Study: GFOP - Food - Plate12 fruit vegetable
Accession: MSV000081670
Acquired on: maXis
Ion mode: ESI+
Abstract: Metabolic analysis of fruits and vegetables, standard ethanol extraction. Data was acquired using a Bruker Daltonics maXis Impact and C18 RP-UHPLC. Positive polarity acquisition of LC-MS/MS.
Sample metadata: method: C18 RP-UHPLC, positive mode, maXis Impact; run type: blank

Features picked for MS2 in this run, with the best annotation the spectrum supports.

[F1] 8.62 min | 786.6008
184.0731, 100 C5H15NO4P+ | 185.0747, 8 | 298.2754, 3 | 659.5933, 4 | 660.5992, 3 | 662.6104, 10 C42H80NO4+ (loss of C2H5O4P) | 663.6235, 4 | 786.6024, 11 C44H85NO8P+ precursor
Result: [M+H]+ of PC 36:2, C44H84NO8P (rule-based lipid annotation). Only the total of carbons and double bonds is known.

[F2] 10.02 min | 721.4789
95.0880, 5 | 109.1015, 7 C8H13+ | 120.9657, 4 | 148.9974, 100 C2H7NaO4P+ | 167.0051, 9 | 183.0385, 8 | 239.2396, 5 | 263.2383, 5 C18H31O+ | 465.2382, 6 C23H39NaO6P+ | 549.4849, 5 | 573.4883, 12 | 574.4919, 5 | 575.5048, 34 | 576.5062, 15 | 577.5180, 12 | 578.5104, 5 | 595.4683, 23 | 596.4717, 18 | 597.4244, 6 | 597.4868, 31 C37H66NaO4+ (loss of C2H5O4P) | 598.4821, 15 | 599.5007, 52 C37H68NaO4+ (loss of C2H3O4P) | 600.5025, 14 | 601.5200, 5 C37H70NaO4+ (loss of C2HO4P) | 623.4997, 5 C39H68NaO4+ (loss of H3PO4) | 718.8204, 7 | 719.4586, 6 | 721.4775, 38 C39H71NaO8P+ precursor
Result: CCC=CCC=CCC=CCCCCCCCC(=O)OC(COC(=O)CCCCCCCCCCCCCCC)COP(=O)(O)OCC or a close isomer (C39H71O8P, [M+Na]+). Estimated probability 0.91.
Ranked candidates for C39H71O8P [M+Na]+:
  CCC=CCC=CCC=CCCCCCCCC(=O)OC(COC(=O)CCCCCCCCCCCCCCC)COP(=O)(O)OCC: 24%
  CCCC=CCC=CCCCCCCCC(=O)OC(COC(=O)CCCCCCCC=CCCCCCCCC)COP(=O)(O)OCC: 4%
  CCC=CCC=CCC=CCCCCCCCCCC(=O)OC(COC(=O)CCCCCCCCCCCCC)COP(=O)(O)OCC: 3%
  none of these: 69%

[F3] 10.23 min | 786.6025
86.0963, 1 | 95.0883, 1 | 151.1482, 1 | 183.0406, 1 | 184.0727, 100 C5H15NO4P+ | 185.0797, 3 | 263.2339, 2 | 280.2623, 2 | 337.2701, 2 | 339.1642, 1 | 424.3741, 1 | 575.5062, 2 | 599.5024, 4 | 601.5136, 2 | 602.5228, 2 | 603.5327, 4 C39H71O4+ (loss of C5H14NO4P) | 658.5710, 1 | 659.5397, 2 | 659.5989, 11 C43H79O4+ (loss of CH6NO4P) | 660.5980, 4 | 661.6045, 3 | 662.6095, 15 C42H80NO4+ (loss of C2H5O4P) | 663.6116, 4 | 664.6201, 6 C42H82NO4+ (loss of C2H3O4P) | 665.6328, 1 | 784.5837, 2 | 786.6037, 12 C44H85NO8P+ precursor
Result: PC 36:2, C44H84NO8P, [M+H]+; phosphatidylcholine by its class-specific fragments.

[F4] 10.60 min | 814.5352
87.0430, 3 | 184.0735, 11 C5H15NO4P+ | 475.2915, 3 | 573.4805, 3 | 591.3751, 3 | 629.5483, 7 C41H73O4+ (loss of C6H4NO4P) | 630.5552, 3 C41H74O4+• | 631.5701, 5 | 649.4073, 3 | 685.6144, 7 | 686.6152, 4 | 687.6255, 8 | 792.0344, 3 | 792.5403, 3 | 810.6044, 3 | 811.5617, 2 | 812.6138, 4 | 814.5340, 100 C47H77NO8P+ precursor
Result: Level 4: C47H77NO8P+.
